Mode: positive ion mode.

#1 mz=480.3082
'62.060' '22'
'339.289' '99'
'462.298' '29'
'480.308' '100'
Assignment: C23H47NO7P+; most likely C23H46NO7P as [M+H]+. No structure assigned. (p = 0.98).
Annotated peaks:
- 62.060: C2H8NO+
- 339.289: C21H39O3+ loss of C2H8NO4P
- 462.298: C23H45NO6P+ loss of H2O
- 480.308: precursor

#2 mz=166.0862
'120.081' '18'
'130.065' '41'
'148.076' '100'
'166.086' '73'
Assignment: C9H12NO2+; most likely C9H11NO2 as [M+H]+. No structure assigned. (p = 0.98).
Annotated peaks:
- 120.081: C8H10N+ loss of CH2O2
- 130.065: C9H8N+ loss of 2 H2O
- 148.076: C9H10NO+ loss of H2O
- 166.086: precursor
Ranked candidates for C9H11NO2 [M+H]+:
- 2-(Ethylamino)benzoic acid, CCNc1ccccc1C(=O)O, p=37%
- 2-(Dimethylamino)benzoic acid, CN(C)c1ccccc1C(=O)O, p=6%
- none of these, p=57%

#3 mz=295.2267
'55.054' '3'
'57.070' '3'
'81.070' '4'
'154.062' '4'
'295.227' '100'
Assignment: Composition C18H31O3+; not identified further. (p = 0.92).
Annotated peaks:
- 55.054: C4H7+
- 57.070: C4H9+
- 81.070: C6H9+
- 154.062: C8H10O3+•
- 295.227: precursor

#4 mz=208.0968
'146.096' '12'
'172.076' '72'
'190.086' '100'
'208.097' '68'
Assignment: C11H14NO3+; most likely C11H13NO3 as [M+H]+. No structure assigned. (p = 0.96).
Annotated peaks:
- 146.096: C10H12N+ loss of CH2O3
- 172.076: C11H10NO+ loss of 2 H2O
- 190.086: C11H12NO2+ loss of H2O
- 208.097: precursor

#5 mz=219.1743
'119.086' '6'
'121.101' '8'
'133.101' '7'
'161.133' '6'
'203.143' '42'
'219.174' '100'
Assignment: Composition C15H23O+; not identified further. (p = 1.00).
Annotated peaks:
- 119.086: C9H11+ loss of C6H12O
- 121.101: C9H13+ loss of C6H10O
- 133.101: C10H13+ loss of C5H10O
- 161.133: C12H17+ loss of C3H6O
- 203.143: C14H19O+ loss of CH4
- 219.174: precursor

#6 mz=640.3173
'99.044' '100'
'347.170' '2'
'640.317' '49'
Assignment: C28H50NO15+; most likely C28H46O15 as [M+NH4]+. No structure assigned. (p = 0.72).
Annotated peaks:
- 99.044: C5H7O2+
- 640.317: precursor

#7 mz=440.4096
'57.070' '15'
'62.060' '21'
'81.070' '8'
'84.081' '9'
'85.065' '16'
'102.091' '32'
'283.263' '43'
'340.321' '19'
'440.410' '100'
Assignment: C27H54NO3+; most likely C27H53NO3 as [M+H]+. No structure assigned. Likely class: Fatty Acyls. (p = 0.96).
Annotated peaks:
- 57.070: C4H9+
- 62.060: C2H8NO+
- 81.070: C6H9+
- 84.081: C5H10N+
- 85.065: C5H9O+
- 102.091: C5H12NO+
- 283.263: C18H35O2+ loss of C9H19NO
- 340.321: C21H42NO2+ loss of C6H12O
- 440.410: precursor
Ranked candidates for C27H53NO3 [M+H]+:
- CCCCCCCCCCCCCCCC(=O)OCCN1C(C)(C)CC(O)CC1(C)C (in silico), p=20%
- none of these, p=80%

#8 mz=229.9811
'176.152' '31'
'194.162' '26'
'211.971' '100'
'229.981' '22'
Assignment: C8H9BrNO2+; most likely C8H8BrNO2 as [M+H]+. No structure assigned. (p = 0.95).
Annotated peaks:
- 211.971: C8H7BrNO+ loss of H2O
- 229.981: precursor

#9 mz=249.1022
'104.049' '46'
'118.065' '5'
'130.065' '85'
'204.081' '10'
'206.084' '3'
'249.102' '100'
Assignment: Composition C16H13N2O+; not identified further. (p = 0.99).
Annotated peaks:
- 104.049: C7H6N+ loss of C9H7NO
- 118.065: C8H8N+ loss of C8H5NO
- 130.065: C9H8N+ loss of C7H5NO
- 204.081: C15H10N+ loss of CH3NO
- 249.102: precursor

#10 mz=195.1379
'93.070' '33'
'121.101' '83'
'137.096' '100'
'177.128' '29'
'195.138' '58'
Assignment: Composition C12H19O2+; not identified further. (p = 0.99).
Annotated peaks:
- 93.070: C7H9+ loss of C5H10O2
- 121.101: C9H13+ loss of C3H6O2
- 137.096: C9H13O+ loss of C3H6O
- 177.128: C12H17O+ loss of H2O
- 195.138: precursor

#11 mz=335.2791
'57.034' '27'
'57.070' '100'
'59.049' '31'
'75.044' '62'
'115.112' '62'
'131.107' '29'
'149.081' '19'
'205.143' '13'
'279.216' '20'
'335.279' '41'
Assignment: C18H39O5+; most likely C18H38O5 as [M+H]+. No structure assigned. (p = 0.94).
Annotated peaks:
- 57.034: C3H5O+
- 57.070: C4H9+
- 59.049: C3H7O+
- 75.044: C3H7O2+
- 115.112: C7H15O+
- 131.107: C7H15O2+
- 149.081: C6H13O4+ loss of C12H26O
- 205.143: C10H21O4+ loss of C8H18O
- 279.216: C14H31O5+ loss of C4H8
- 335.279: precursor

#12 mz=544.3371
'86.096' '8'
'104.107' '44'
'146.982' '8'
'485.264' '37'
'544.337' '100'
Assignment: C26H52NNaO7P+; most likely C26H52NO7P as [M+Na]+. No structure assigned. (p = 0.99).
Annotated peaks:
- 86.096: C5H12N+
- 104.107: C5H14NO+
- 146.982: C2H5NaO4P+
- 485.264: C23H43NaO7P+ loss of C3H9N
- 544.337: precursor

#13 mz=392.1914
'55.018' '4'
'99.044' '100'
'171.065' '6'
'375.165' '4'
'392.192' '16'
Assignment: C17H30NO9+; most likely C17H26O9 as [M+NH4]+. No structure assigned. (p = 0.95).
Annotated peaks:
- 99.044: C5H7O2+
- 171.065: C8H11O4+
- 392.192: precursor
Ranked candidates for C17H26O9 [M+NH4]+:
- C=CC(=O)OCCOCCOCCOCCOC(=O)CCOC(=O)C=C (in silico), p=17%
- none of these, p=83%

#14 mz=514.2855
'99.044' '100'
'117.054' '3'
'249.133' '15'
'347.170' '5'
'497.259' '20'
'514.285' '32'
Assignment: C22H44NO12+; most likely C22H40O12 as [M+NH4]+. No structure assigned. Likely class: Carboxylic acids and derivatives. (p = 0.94).
Annotated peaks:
- 99.044: C5H7O2+
- 249.133: C11H21O6+
- 497.259: C22H41O12+ loss of NH3
- 514.285: precursor
Ranked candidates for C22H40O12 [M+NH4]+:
- C=CC(=O)OCCOCCOCCOCCOCCOCCOCCOCCOCCC(=O)O, p=6%
- O=C1CCOCCOCCOCCOCCOC(=O)CCOCCOCCOCCOCCO1 (in silico), p=5%
- none of these, p=89%

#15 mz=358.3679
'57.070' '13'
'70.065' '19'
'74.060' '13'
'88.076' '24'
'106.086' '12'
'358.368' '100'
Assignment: C22H48NO2+; most likely C22H47NO2 as [M+H]+. No structure assigned. (p = 0.73).
Annotated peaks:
- 57.070: C4H9+
- 70.065: C4H8N+
- 74.060: C3H8NO+
- 88.076: C4H10NO+
- 106.086: C4H12NO2+
- 358.368: precursor
Ranked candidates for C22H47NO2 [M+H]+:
- Stearyldiethanolamine, CCCCCCCCCCCCCCCCCCN(CCO)CCO, p=11%
- none of these, p=89%

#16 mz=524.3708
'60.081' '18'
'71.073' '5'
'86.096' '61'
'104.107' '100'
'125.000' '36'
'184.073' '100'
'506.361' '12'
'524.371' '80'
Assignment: Level 3: LPC 18:0 | C26H54NO7P | [M+H]+. Branching and the place of the chain on the backbone are not determined.
Annotated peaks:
- 60.081: C3H10N+
- 86.096: C5H12N+
- 104.107: C5H14NO+
- 125.000: C2H6O4P+
- 184.073: C5H15NO4P+
- 506.361: C26H53NO6P+ loss of H2O
- 524.371: precursor

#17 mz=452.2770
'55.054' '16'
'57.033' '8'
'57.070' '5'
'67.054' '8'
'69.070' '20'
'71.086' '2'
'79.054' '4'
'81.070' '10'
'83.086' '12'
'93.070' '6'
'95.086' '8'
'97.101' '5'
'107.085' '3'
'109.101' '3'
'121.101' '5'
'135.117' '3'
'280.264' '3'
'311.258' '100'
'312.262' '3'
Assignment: [M+H]+ of LPE 16:1, C21H42NO7P (rule-based lipid annotation). The chain is known only by its carbons and double bonds.
Annotated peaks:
- 55.054: C4H7+
- 57.033: C3H5O+
- 57.070: C4H9+
- 67.054: C5H7+
- 69.070: C5H9+
- 79.054: C6H7+
- 81.070: C6H9+
- 83.086: C6H11+
- 93.070: C7H9+
- 95.086: C7H11+
- 97.101: C7H13+
- 121.101: C9H13+
- 311.258: C19H35O3+ loss of C2H8NO4P

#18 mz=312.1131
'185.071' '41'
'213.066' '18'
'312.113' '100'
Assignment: C20H14N3O+; most likely C20H13N3O as [M+H]+. No structure assigned. (p = 0.99).
Annotated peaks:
- 185.071: C11H9N2O+ loss of C9H5N
- 312.113: precursor
Ranked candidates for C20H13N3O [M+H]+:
- (1H-Indol-3-yl)(9H-pyrido[3,4-b]indol-1-yl)methanone, O=C(c1c[nH]c2ccccc12)c1nccc2c1[nH]c1ccccc12, p=16%
- Marinoquinoline F, O=C(c1c[nH]c2ccccc12)c1nc2ccccc2c2cc[nH]c12, p=10%
- none of these, p=74%

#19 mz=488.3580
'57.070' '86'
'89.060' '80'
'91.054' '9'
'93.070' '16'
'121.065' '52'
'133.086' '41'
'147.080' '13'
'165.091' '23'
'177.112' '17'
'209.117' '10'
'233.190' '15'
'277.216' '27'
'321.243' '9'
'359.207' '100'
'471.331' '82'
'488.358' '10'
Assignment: Composition C26H50NO7+; not identified further. (p = 1.00).
Annotated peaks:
- 57.070: C4H9+
- 91.054: C7H7+
- 93.070: C7H9+
- 121.065: C8H9O+
- 147.080: C10H11O+
- 165.091: C10H13O2+
- 209.117: C12H17O3+
- 233.190: C16H25O+
- 359.207: C18H31O7+ loss of C8H19N
- 471.331: C26H47O7+ loss of NH3
- 488.358: precursor

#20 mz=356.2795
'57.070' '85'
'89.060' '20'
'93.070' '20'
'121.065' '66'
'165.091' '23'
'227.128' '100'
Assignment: Composition C20H38NO4+; not identified further. Likely class: Benzene and substituted derivatives. (p = 1.00).
Annotated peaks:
- 57.070: C4H9+
- 93.070: C7H9+
- 121.065: C8H9O+
- 165.091: C10H13O2+ loss of C10H25NO2
- 227.128: C12H19O4+ loss of C8H19N

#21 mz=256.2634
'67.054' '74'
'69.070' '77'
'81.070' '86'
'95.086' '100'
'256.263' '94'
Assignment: Composition C16H34NO+; not identified further. (p = 1.00).
Annotated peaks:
- 67.054: C5H7+ loss of C11H27NO
- 69.070: C5H9+ loss of C11H25NO
- 81.070: C6H9+ loss of C10H25NO
- 95.086: C7H11+ loss of C9H23NO
- 256.263: precursor

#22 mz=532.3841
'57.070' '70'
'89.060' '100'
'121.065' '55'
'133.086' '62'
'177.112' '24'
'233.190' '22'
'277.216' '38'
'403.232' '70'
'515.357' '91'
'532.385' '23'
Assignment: Composition C28H54NO8+; not identified further. (p = 1.00).
Annotated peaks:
- 57.070: C4H9+
- 121.065: C8H9O+
- 233.190: C16H25O+
- 277.216: C18H29O2+
- 403.232: C20H35O8+ loss of C8H19N
- 515.357: C28H51O8+ loss of NH3
- 532.385: precursor

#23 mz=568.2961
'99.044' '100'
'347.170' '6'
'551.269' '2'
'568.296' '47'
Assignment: C25H46NO13+; most likely C25H42O13 as [M+NH4]+. No structure assigned. (p = 0.86).
Annotated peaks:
- 99.044: C5H7O2+
- 347.170: C16H27O8+
- 568.296: precursor

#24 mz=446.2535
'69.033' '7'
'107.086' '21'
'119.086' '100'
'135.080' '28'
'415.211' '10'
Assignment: Composition C25H36NO6+; not identified further. (p = 1.00).
Annotated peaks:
- 69.033: C4H5O+
- 107.086: C8H11+
- 119.086: C9H11+
- 135.080: C9H11O+
- 415.211: C24H31O6+ loss of CH5N

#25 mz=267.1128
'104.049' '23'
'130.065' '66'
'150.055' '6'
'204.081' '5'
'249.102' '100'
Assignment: C16H15N2O2+; most likely C16H14N2O2 as [M+H]+. No structure assigned. (p = 0.98).
Annotated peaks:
- 104.049: C7H6N+ loss of C9H9NO2
- 130.065: C9H8N+ loss of C7H7NO2
- 150.055: C8H8NO2+ loss of C8H7N
- 204.081: C15H10N+ loss of CH5NO2
- 249.102: C16H13N2O+ loss of H2O
Ranked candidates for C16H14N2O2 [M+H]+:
- 2-(1H-indol-3-ylmethylamino)benzoic acid, O=C(O)c1ccccc1NCc1c[nH]c2ccccc12, p=14%
- none of these, p=86%
